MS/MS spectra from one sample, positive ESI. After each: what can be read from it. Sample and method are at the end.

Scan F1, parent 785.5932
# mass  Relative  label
358.283  12
357.279  100  C24H37O2+
339.269  13  C24H35O+
321.258  5  C24H33+
247.169  5  C16H23O2+
243.211  5  C18H27+
229.195  4  C17H25+
221.154  6  C14H21O2+
215.180  8  C16H23+
195.138  6  C12H19O2+
175.148  5  C13H19+
161.133  5  C12H17+
149.133  5  C11H17+
147.117  5  C11H15+
135.117  7  C10H15+
121.101  4
95.086  4  C7H11+
81.070  5  C6H9+
The ion is C48H81O8+. Class: Steroids and steroid derivatives. Eluted at 5.0 min.
Chance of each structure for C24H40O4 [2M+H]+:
  Deoxycholic acid, CC(CCC(=O)O)C1CCC2C3CCC4CC(O)CCC4(C)C3CC(O)C12C: 30%
  ChenoDeoxyCholic acid, CC(CCC(=O)O)C1CCC2C3C(O)CC4CC(O)CCC4(C)C3CCC12C: 13%
  Hyodeoxycholic acid, CC(CCC(=O)O)C1CCC2C3CC(O)C4CC(O)CCC4(C)C3CCC12C: 5%
  CC(CCC(=O)O)C1CCC2C3CCC4CC(O)CCC4(C)C3C(O)CC12C: 4%
  1beta,3alpha-Dihydroxy-5beta-cholan-24-oic Acid, CC(CCC(=O)O)C1CCC2C3CCC4CC(O)CC(O)C4(C)C3CCC12C: 3%
  other: 45%

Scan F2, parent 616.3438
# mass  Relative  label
532.304  17  C26H47NO8P+ (loss of CH8O4)
514.293  13  C26H45NO7P+ (loss of CH10O5)
314.277  7
313.273  100  C19H37O3+
220.037  12  C7H11NO5P+
206.103  6  C8H16NO5+
188.092  40  C8H14NO4+
170.081  8  C8H12NO3+
152.071  18  C8H10NO2+
140.071  17  C7H10NO2+
134.060  5  C8H8NO+
122.060  25  C7H8NO+
109.101  5  C8H13+
106.065  8  C7H8N+
95.086  7  C7H11+
81.070  6  C6H9+
71.086  7  C5H11+
57.070  7  C4H9+
Ion C27H55NO12P+, likely [M+H]+ of C27H54NO12P; structure open. Class: Glycerophospholipids. Eluted at 5.0 min.
Chance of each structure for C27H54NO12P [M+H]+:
  CCCCCCCCCCCCCCCC(=O)OCC(O)COP(=O)(O)OCCNCC1(O)OCC(O)C(O)C1O: 24%
  CCCCCCCCCCCCCCCC(=O)OC(CO)COP(=O)(O)OCCNCC1(O)OCC(O)C(O)C1O: 9%
  other: 67%

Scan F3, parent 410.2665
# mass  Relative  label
410.267  22  C19H41NO6P+ precursor
392.256  21  C19H39NO5P+ (loss of H2O)
336.230  7  C16H35NO4P+ (loss of C3H6O2)
257.267  3
256.264  45  C16H34NO+ (loss of C3H7O5P)
239.256  7
238.253  100  C16H32N+ (loss of C3H9O6P)
227.128  7
209.079  5
155.011  8  C3H8O5P+
109.101  4
107.086  4
97.101  3
95.086  6  C7H11+
84.081  10  C5H10N+
83.086  4  C6H11+
81.070  4  C6H9+
69.070  4  C5H9+
[M+H]+ of LPE O-14:1, C19H40NO6P. Eluted at 4.9 min.

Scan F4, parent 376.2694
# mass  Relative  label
359.243  7  C19H35O6+ (loss of NH3)
218.147  4
217.144  100  C11H21O4+ (loss of C8H17NO2)
199.133  5  C11H19O3+ (loss of C8H19NO3)
189.112  26  C9H17O4+ (loss of C10H21NO2)
171.138  11  C10H19O2+
171.102  9  C9H15O3+
153.091  23  C9H13O2+
143.107  7  C8H15O2+
135.081  19  C9H11O+
125.096  70
107.086  20  C8H11+
97.101  40  C7H13+
93.070  5  C7H9+
83.086  10  C6H11+
81.070  4  C6H9+
67.055  5  C5H7+
55.055  6  C4H7+
Ion C19H38NO6+, likely [M+NH4]+ of C19H34O6; structure open. Eluted at 5.1 min.
Chance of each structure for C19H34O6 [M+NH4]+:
  CCOC(=O)CCCCCCCC(=O)OCCCCCCCC(=O)O (in silico): 17%
  CCOC(=O)CCCCCCCOC(=O)CCCCCCCC(=O)O (in silico): 3%
  other: 80%

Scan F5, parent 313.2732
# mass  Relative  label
313.273  100  C19H37O3+ precursor
277.216  16
137.096  16  C9H13O+ (loss of C10H24O2)
123.117  23  C9H15+ (loss of C10H22O3)
121.101  17
119.086  16  C9H11+ (loss of C10H26O3)
109.101  38  C8H13+
107.086  16  C8H11+
97.101  36  C7H13+
95.086  66  C7H11+
93.070  17  C7H9+
85.101  27  C6H13+
83.086  37  C6H11+
81.070  55  C6H9+
71.086  50  C5H11+
69.070  31  C5H9+
67.055  26  C5H7+
57.070  65  C4H9+
The ion is C19H37O3+. Class: Glycerolipids. Eluted at 5.1 min.

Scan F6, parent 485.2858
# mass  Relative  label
449.265  4  C22H42O7P+ (loss of 2 H2O)
314.277  5
313.273  100  C19H37O3+ (loss of C3H9O6P)
155.011  13  C3H8O5P+
109.101  6  C8H13+
98.984  6
97.101  4
95.086  9
85.101  7
83.086  5
81.070  6
71.086  11
69.070  3
57.070  11
C22H45O9P, [M+H]+: LPG 16:0 or an isomer (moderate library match). Eluted at 5.2 min.

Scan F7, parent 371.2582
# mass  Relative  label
371.259  32  C24H35O3+ precursor
353.248  19  C24H33O2+ (loss of H2O)
335.237  12  C24H31O+ (loss of 2 H2O)
326.256  10
325.253  100  C23H33O+ (loss of CH2O2)
307.242  19  C23H31+ (loss of CH2O2 + H2O)
213.164  11  C16H21+ (loss of C8H14O3)
211.148  10  C16H19+ (loss of C8H16O3)
199.148  15  C15H19+ (loss of C9H16O3)
197.133  8  C15H17+ (loss of C9H18O3)
165.128  12  C11H17O+
161.133  12  C12H17+
159.117  10  C12H15+
147.117  96  C11H15+
145.101  36  C11H13+
133.101  9
119.086  9  C9H11+
105.070  9  C8H9+
The ion is C24H35O3+. Eluted at 4.8 min.

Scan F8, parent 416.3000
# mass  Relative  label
398.291  6  C22H40NO5+ (loss of H2O)
145.061  12
135.117  5  C10H15+
134.045  100  C4H8NO4+
125.096  4
121.101  6
119.086  5  C9H11+
116.034  18  C4H6NO3+
109.101  6  C8H13+
107.086  4  C8H11+
106.050  6  C3H8NO3+
97.101  6  C7H13+
95.086  8  C7H11+
88.039  29  C3H6NO2+
83.086  6  C6H11+
81.070  7  C6H9+
74.024  7  C2H4NO2+
69.070  4  C5H9+
Ion C22H42NO6+, likely [M+H]+ of C22H41NO6; structure open. Eluted at 5.1 min.
Chance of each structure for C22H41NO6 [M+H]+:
  2-(12-hydroxyoctadecanoylamino)butanedioic acid, CCCCCCC(O)CCCCCCCCCCC(=O)NC(CC(=O)O)C(=O)O: 46%
  3-hydroxyoctadecanoyl aspartic acid, CCCCCCCCCCCCCCCC(O)CC(=O)NC(CC(=O)O)C(=O)O (in silico): 3%
  other: 51%

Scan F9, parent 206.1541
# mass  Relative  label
206.154  100  C13H20NO+ precursor
188.143  5  C13H18N+ (loss of H2O)
164.144  48  C11H18N+ (loss of C2H2O)
148.112  3  C10H14N+ (loss of C3H6O)
147.117  3  C11H15+ (loss of C2H5NO)
145.101  2  C11H13+ (loss of C2H7NO)
132.081  2  C9H10N+ (loss of C4H10O)
121.101  3
109.101  2  C8H13+ (loss of C5H7NO)
108.081  8  C7H10N+ (loss of C6H10O)
107.086  5  C8H11+ (loss of C5H9NO)
99.081  22  C6H11O+ (loss of C7H9N)
95.086  2  C7H11+ (loss of C6H9NO)
94.065  5  C6H8N+ (loss of C7H12O)
82.065  2  C5H8N+ (loss of C8H12O)
81.070  2  C6H9+ (loss of C7H11NO)
71.086  31  C5H11+ (loss of C8H9NO)
69.070  3  C5H9+ (loss of C8H11NO)
The ion is C13H20NO+. Eluted at 4.9 min.

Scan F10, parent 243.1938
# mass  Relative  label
207.175  14  C14H23O+ (loss of 2 H2O)
189.164  29  C14H21+ (loss of 3 H2O)
133.101  16
123.117  24  C9H15+ (loss of C5H12O3)
123.081  20
109.101  36  C8H13+ (loss of C6H14O3)
107.086  14  C8H11+ (loss of C6H16O3)
99.081  87  C6H11O+ (loss of C8H16O2)
97.101  25  C7H13+ (loss of C7H14O3)
95.086  44  C7H11+ (loss of C7H16O3)
93.070  13  C7H9+ (loss of C7H18O3)
85.101  17  C6H13+ (loss of C8H14O3)
83.086  22  C6H11+ (loss of C8H16O3)
81.070  38  C6H9+ (loss of C8H18O3)
71.086  100  C5H11+ (loss of C9H16O3)
69.070  16  C5H9+ (loss of C9H18O3)
67.055  14  C5H7+ (loss of C9H20O3)
57.070  41  C4H9+ (loss of C10H18O3)
Ion C14H27O3+, likely [M+H]+ of C14H26O3; structure open. Eluted at 5.0 min.
Chance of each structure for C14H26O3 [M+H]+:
  9-oxotetradecanoic acid, CCCCCC(=O)CCCCCCCC(=O)O: 41%
  other: 59%

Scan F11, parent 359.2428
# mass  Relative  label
217.144  100  C11H21O4+ (loss of C8H14O2)
189.112  30  C9H17O4+ (loss of C10H18O2)
171.138  15  C10H19O2+ (loss of C9H16O4)
171.102  11  C9H15O3+ (loss of C10H20O3)
153.091  32  C9H13O2+
143.107  9  C8H15O2+
135.080  24  C9H11O+
125.096  94
109.101  8  C8H13+
107.086  28  C8H11+
97.101  67  C7H13+
95.086  8  C7H11+
93.070  9  C7H9+
83.086  19  C6H11+
81.070  11  C6H9+
69.070  7  C5H9+
67.055  9  C5H7+
55.055  12  C4H7+
Ion C19H35O6+, likely [M+H]+ of C19H34O6; structure open. Eluted at 5.1 min.
Chance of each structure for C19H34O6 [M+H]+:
  CCOC(=O)CCCCCCCC(=O)OCCCCCCCC(=O)O (in silico): 15%
  CCOC(=O)CCCCCCCOC(=O)CCCCCCCC(=O)O (in silico): 4%
  other: 81%

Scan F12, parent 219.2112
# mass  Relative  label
219.211  100  C16H27+ precursor
177.164  12  C13H21+ (loss of C3H6)
163.148  31  C12H19+ (loss of C4H8)
149.133  49  C11H17+ (loss of C5H10)
137.133  13  C10H17+ (loss of C6H10)
135.117  72  C10H15+ (loss of C6H12)
123.117  19  C9H15+ (loss of C7H12)
121.101  62
109.101  26  C8H13+ (loss of C8H14)
107.086  45  C8H11+ (loss of C8H16)
95.086  43  C7H11+ (loss of C9H16)
93.070  38  C7H9+ (loss of C9H18)
83.086  11  C6H11+ (loss of C10H16)
81.070  41  C6H9+ (loss of C10H18)
79.055  19  C6H7+ (loss of C10H20)
69.070  13  C5H9+ (loss of C11H18)
67.055  20  C5H7+ (loss of C11H20)
57.070  8  C4H9+ (loss of C12H18)
The ion is C16H27+. Eluted at 5.1 min.

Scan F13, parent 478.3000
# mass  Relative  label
443.264  50  C23H39O8+ (loss of H2O + NH3)
397.222  7  C21H33O7+ (loss of C2H11NO2)
273.169  22  C14H25O5+
245.139  39  C12H21O5+
227.128  100  C12H19O4+
217.144  24  C11H21O4+
189.112  43  C9H17O4+
171.102  14  C9H15O3+
153.091  14  C9H13O2+
135.081  14  C9H11O+
125.096  74
109.101  6  C8H13+
107.086  19  C8H11+
97.101  41  C7H13+
83.086  10  C6H11+
81.070  6  C6H9+
67.055  7  C5H7+
55.055  7  C4H7+
Ion C23H44NO9+, likely [M+NH4]+ of C23H40O9; structure open. Class: Glycerolipids. Eluted at 4.8 min.
Chance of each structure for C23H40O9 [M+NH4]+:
  CCOC(=O)CCCCCCCC(=O)OCC(O)COC(=O)CCCCCCCC(=O)O (in silico): 8%
  CCOC(=O)CCCCCCCC(=O)OCC(CO)OC(=O)CCCCCCCC(=O)O (in silico): 6%
  CCOC(=O)CCCCCCCC(=O)OC(CO)COC(=O)CCCCCCCC(=O)O (in silico): 3%
  other: 83%

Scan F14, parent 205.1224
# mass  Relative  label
205.123  100  C13H17O2+ precursor
187.112  22  C13H15O+ (loss of H2O)
172.089  7  C12H12O+•
163.112  19  C11H15O+ (loss of C2H2O)
159.117  24  C12H15+ (loss of CH2O2)
149.060  31  C9H9O2+ (loss of C4H8)
147.117  8  C11H15+ (loss of C2H2O2)
147.081  6  C10H11O+ (loss of C3H6O)
145.101  11  C11H13+ (loss of C2H4O2)
135.117  8  C10H15+ (loss of C3H2O2)
123.081  6
121.101  8
119.086  6  C9H11+ (loss of C4H6O2)
109.065  11  C7H9O+ (loss of C6H8O)
107.086  6  C8H11+ (loss of C5H6O2)
105.070  6  C8H9+ (loss of C5H8O2)
95.086  8  C7H11+ (loss of C6H6O2)
83.049  37  C5H7O+ (loss of C8H10O)
The ion is C13H17O2+. Eluted at 5.0 min.

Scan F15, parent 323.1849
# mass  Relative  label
305.175  29  C18H25O4+ (loss of H2O)
287.164  94  C18H23O3+ (loss of 2 H2O)
259.169  65  C17H23O2+ (loss of CH2O2 + H2O)
221.118  100  C13H17O3+ (loss of C5H10O2)
219.138  22  C14H19O2+ (loss of C4H8O3)
195.102  25  C11H15O3+ (loss of C7H12O2)
193.123  29  C12H17O2+ (loss of C6H10O3)
179.107  26  C11H15O2+ (loss of C7H12O3)
179.071  42  C10H11O3+ (loss of C8H16O2)
153.091  37  C9H13O2+ (loss of C9H14O3)
107.086  23  C8H11+
99.081  21  C6H11O+
93.070  31  C7H9+
85.065  88  C5H9O+
81.070  22  C6H9+
71.086  25  C5H11+
67.055  22  C5H7+
57.070  69  C4H9+
The ion is C18H27O5+. This ion alone may not settle the call. Eluted at 4.9 min.

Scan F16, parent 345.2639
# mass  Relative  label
327.253  86  C19H35O4+ (loss of H2O)
271.227  81  C16H31O3+ (loss of C3H6O2)
203.128  39  C10H19O4+ (loss of C9H18O)
125.096  32
123.117  34  C9H15+
121.101  31
111.117  41  C8H15+
111.081  36  C7H11O+
109.101  51  C8H13+
99.081  39  C6H11O+
97.101  93  C7H13+
95.086  71  C7H11+
85.065  40  C5H9O+
83.086  100  C6H11+
81.070  62  C6H9+
71.086  36  C5H11+
69.070  74  C5H9+
57.070  43  C4H9+
Ion C19H37O5+, likely [M+H]+ of C19H36O5; structure open. Eluted at 5.0 min.

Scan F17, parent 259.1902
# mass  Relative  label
189.112  58  C9H17O4+ (loss of C5H10)
171.102  11  C9H15O3+ (loss of C5H12O)
153.091  8
143.107  18  C8H15O2+ (loss of C6H12O2)
135.081  6  C9H11O+ (loss of C5H16O3)
125.096  74
117.091  6  C6H13O2+ (loss of C8H14O2)
107.086  16  C8H11+ (loss of C6H16O4)
99.081  100  C6H11O+ (loss of C8H16O3)
97.101  56  C7H13+ (loss of C7H14O4)
95.086  5  C7H11+ (loss of C7H16O4)
93.070  5  C7H9+ (loss of C7H18O4)
83.086  18  C6H11+ (loss of C8H16O4)
81.070  9  C6H9+ (loss of C8H18O4)
71.086  78  C5H11+ (loss of C9H16O4)
69.070  5  C5H9+ (loss of C9H18O4)
67.055  6  C5H7+ (loss of C9H20O4)
55.055  17  C4H7+
Ion C14H27O4+, likely [M+H]+ of C14H26O4; structure open. Eluted at 5.0 min.
Chance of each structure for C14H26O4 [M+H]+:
  9-(3-methylbutoxy)-9-oxononanoic acid, CC(C)CCOC(=O)CCCCCCCC(=O)O: 34%
  9-oxo-9-pentoxynonanoic acid, CCCCCOC(=O)CCCCCCCC(=O)O: 14%
  8-hexanoyloxyoctanoic acid, CCCCCC(=O)OCCCCCCCC(=O)O (in silico): 4%
  other: 48%

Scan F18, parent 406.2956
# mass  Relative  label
389.269  17  C24H37O4+ (loss of NH3)
372.262  8
371.259  100  C24H35O3+ (loss of H2O + NH3)
353.248  20  C24H33O2+ (loss of 2 H2O + NH3)
335.237  9  C24H31O+ (loss of H9NO3)
326.256  5
325.253  69  C23H33O+ (loss of CH7NO3)
307.242  8  C23H31+ (loss of CH9NO4)
213.164  4
211.148  4
199.148  4
165.128  5  C11H17O+
161.133  4  C12H17+
147.117  27  C11H15+
145.101  10  C11H13+
The ion is C24H40NO4+. Eluted at 4.8 min.

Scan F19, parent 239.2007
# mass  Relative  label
221.190  62  C15H25O+ (loss of H2O)
203.180  100  C15H23+ (loss of 2 H2O)
196.122  40
147.117  44
133.101  46
123.117  33  C9H15+ (loss of C6H12O2)
121.101  33
119.086  31  C9H11+ (loss of C6H16O2)
111.117  26  C8H15+ (loss of C7H12O2)
109.101  53  C8H13+ (loss of C7H14O2)
107.086  29  C8H11+ (loss of C7H16O2)
97.101  59  C7H13+ (loss of C8H14O2)
95.086  81  C7H11+ (loss of C8H16O2)
83.086  49  C6H11+ (loss of C9H16O2)
81.070  72  C6H9+ (loss of C9H18O2)
69.070  71  C5H9+ (loss of C10H18O2)
67.055  32  C5H7+ (loss of C10H20O2)
55.055  33  C4H7+ (loss of C11H20O2)
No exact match. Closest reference: 16-hydroxypalmitic acid, O=C(O)CCCCCCCCCCCCCCCO ([M+H-H2O]+ 255.2319), shifted by -16.0313 (-CH4). Ion formula C15H27O2+. The link is tentative. Eluted at 5.1 min.

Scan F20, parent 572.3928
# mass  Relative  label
572.396  100  C34H54NO6+ precursor
554.386  35  C34H52NO5+ (loss of H2O)
227.128  18  C12H19O4+
151.112  14  C10H15O+
133.101  16
127.112  16  C8H15O+
125.096  30
123.081  18
121.101  15
119.086  15  C9H11+
109.101  34  C8H13+
107.086  23  C8H11+
97.101  16  C7H13+
95.086  24  C7H11+
93.070  22  C7H9+
83.086  14  C6H11+
81.070  21  C6H9+
59.050  22  C3H7O+
Level 4: C34H54NO6+. Eluted at 5.1 min.

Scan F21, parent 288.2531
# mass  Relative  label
235.206  88  C16H27O+ (loss of 2 H2O + NH3)
217.196  100  C16H25+ (loss of H9NO3)
161.133  24
147.117  27  C11H15+ (loss of C5H19NO3)
137.096  22  C9H13O+ (loss of C7H21NO2)
135.117  24  C10H15+ (loss of C6H19NO3)
133.101  38
121.101  30
119.086  29  C9H11+ (loss of C7H23NO3)
111.117  29  C8H15+ (loss of C8H19NO3)
109.101  28  C8H13+ (loss of C8H21NO3)
107.086  20  C8H11+ (loss of C8H23NO3)
97.101  43  C7H13+ (loss of C9H21NO3)
95.086  52  C7H11+ (loss of C9H23NO3)
83.086  46  C6H11+
81.070  42  C6H9+
69.070  49  C5H9+
57.070  20  C4H9+
Ion C16H34NO3+, likely [M+NH4]+ of C16H30O3; structure open. Eluted at 5.0 min.

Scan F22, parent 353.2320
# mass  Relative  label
353.229  45  C20H33O5+ precursor
317.210  11  C20H29O3+ (loss of 2 H2O)
125.096  7
121.101  13
109.101  11  C8H13+
107.086  14  C8H11+
103.076  100  C5H11O2+
99.081  10  C6H11O+
95.086  18  C7H11+
93.070  12  C7H9+
87.044  10  C4H7O2+
83.086  9  C6H11+
81.070  15  C6H9+
71.086  12  C5H11+
67.055  10  C5H7+
59.050  19  C3H7O+
57.070  8  C4H9+
55.055  7  C4H7+
The ion is C20H33O5+. Eluted at 4.9 min.

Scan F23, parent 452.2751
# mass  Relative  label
357.280  19
311.258  100  C19H35O3+ (loss of C2H8NO4P)
299.258  26  C18H35O3+ (loss of C3H8NO4P)
155.011  21  C3H8O5P+
135.117  11  C10H15+
125.096  14
121.101  14
109.101  17  C8H13+
107.086  14  C8H11+
98.984  10  H4O4P+
97.101  12  C7H13+
95.086  25  C7H11+
93.070  11  C7H9+
83.086  16  C6H11+
81.070  22  C6H9+
71.086  10  C5H11+
69.070  14  C5H9+
62.061  28  C2H8NO+
Level 3: LPE 16:1 | C21H42NO7P | [M+H]+. Eluted at 5.0 min.

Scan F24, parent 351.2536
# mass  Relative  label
351.253  47  C21H35O4+ precursor
277.216  45  C18H29O2+ (loss of C3H6O2)
235.133  31  C14H19O3+ (loss of C7H16O)
179.143  100  C12H19O+ (loss of C9H16O3)
161.133  22  C12H17+ (loss of C9H18O4)
151.112  31  C10H15O+
135.117  39  C10H15+
133.101  23
121.101  35
109.101  23  C8H13+
107.086  40  C8H11+
99.081  56  C6H11O+
95.086  42  C7H11+
93.070  46  C7H9+
81.070  48  C6H9+
79.055  28  C6H7+
71.086  71  C5H11+
67.055  30  C5H7+
The ion is C21H35O4+. Eluted at 5.1 min.

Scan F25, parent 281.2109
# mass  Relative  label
281.211  100  C17H29O3+ precursor
263.201  71  C17H27O2+ (loss of H2O)
217.159  12
151.112  48  C10H15O+ (loss of C7H14O2)
137.096  19  C9H13O+ (loss of C8H16O2)
109.101  19  C8H13+ (loss of C9H16O3)
107.086  13  C8H11+ (loss of C9H18O3)
99.081  30
97.101  12  C7H13+ (loss of C10H16O3)
95.086  19  C7H11+ (loss of C10H18O3)
95.049  14  C6H7O+ (loss of C11H22O2)
93.070  17  C7H9+ (loss of C10H20O3)
83.086  13  C6H11+ (loss of C11H18O3)
81.070  19  C6H9+
79.055  12  C6H7+
71.086  39  C5H11+
69.070  12  C5H9+
67.055  19  C5H7+
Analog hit: FA 18:2;O3 | [M+H-2H2O]+ | delta -12.0000 | -C. Ion formula C17H29O3+. The link is tentative. Eluted at 4.9 min.

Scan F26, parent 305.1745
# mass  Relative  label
305.173  9  C18H25O4+ precursor
287.164  25  C18H23O3+ (loss of H2O)
259.169  100  C17H23O2+ (loss of CH2O2)
221.118  18  C13H17O3+ (loss of C5H8O)
190.123  19
179.107  16  C11H15O2+ (loss of C7H10O2)
139.076  13  C8H11O2+ (loss of C10H14O2)
123.044  12  C7H7O2+ (loss of C11H18O2)
107.086  9  C8H11+ (loss of C10H14O4)
99.081  18  C6H11O+
95.086  13  C7H11+
93.070  20  C7H9+
85.065  18  C5H9O+
81.070  13  C6H9+
79.055  9  C6H7+
71.086  26  C5H11+
67.055  12  C5H7+
57.070  23  C4H9+
Ion formula probably C18H25O4+. Eluted at 4.9 min.

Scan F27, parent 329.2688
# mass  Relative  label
329.269  44  C19H37O4+ precursor
311.257  53  C19H35O3+ (loss of H2O)
237.222  71  C16H29O+ (loss of C3H8O3)
219.211  49  C16H27+ (loss of C3H10O4)
135.117  61  C10H15+ (loss of C9H22O4)
123.117  65  C9H15+
121.101  73
109.101  45  C8H13+
107.086  37  C8H11+
99.044  44  C5H7O2+
97.101  59  C7H13+
95.086  76  C7H11+
93.070  46  C7H9+
83.086  80  C6H11+
81.070  100  C6H9+
69.070  71  C5H9+
67.055  47  C5H7+
57.070  45  C4H9+
The ion is C19H37O4+. Eluted at 4.9 min.

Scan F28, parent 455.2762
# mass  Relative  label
314.277  5
313.273  12  C19H37O3+ (loss of C2H7O5P)
229.048  13  C6H14O7P+
173.021  14  C3H10O6P+
155.011  100  C3H8O5P+
111.117  4
109.101  5  C8H13+
98.984  41  H4O4P+
97.101  10  C7H13+
95.086  8  C7H11+
85.101  4
83.086  9  C6H11+
81.070  6  C6H9+
71.086  7  C5H11+
69.070  8  C5H9+
57.070  8  C4H9+
57.034  6  C3H5O+
Ion C21H44O8P+, likely [M+H]+ of C21H43O8P; structure open. Eluted at 5.1 min.

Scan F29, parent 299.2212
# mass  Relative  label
281.211  100  C17H29O3+ (loss of H2O)
263.201  49  C17H27O2+ (loss of 2 H2O)
151.112  23  C10H15O+ (loss of C7H16O3)
137.096  10  C9H13O+ (loss of C8H18O3)
121.101  7
119.086  6  C9H11+ (loss of C8H20O4)
109.101  14  C8H13+ (loss of C9H18O4)
107.086  6  C8H11+ (loss of C9H20O4)
99.081  15  C6H11O+
97.101  15  C7H13+
95.086  18  C7H11+
93.070  8  C7H9+
83.086  14  C6H11+
81.070  13  C6H9+
71.086  20  C5H11+
69.070  14  C5H9+
67.055  10  C5H7+
57.070  12  C4H9+
Ion C17H31O4+, likely [M+H]+ of C17H30O4; structure open. Eluted at 4.9 min.

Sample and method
Organism: Homo sapiens
Acquired on: Q Exactive
Preparation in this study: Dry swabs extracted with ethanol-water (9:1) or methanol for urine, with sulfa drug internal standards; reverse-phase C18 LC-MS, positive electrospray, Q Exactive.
Sample: method: C18 positive ESI, Q Exactive; clinical group: healthy; extract: ethanol-water (9:1); material: feces
Project: Amerindians UrbanizationGradient
Repository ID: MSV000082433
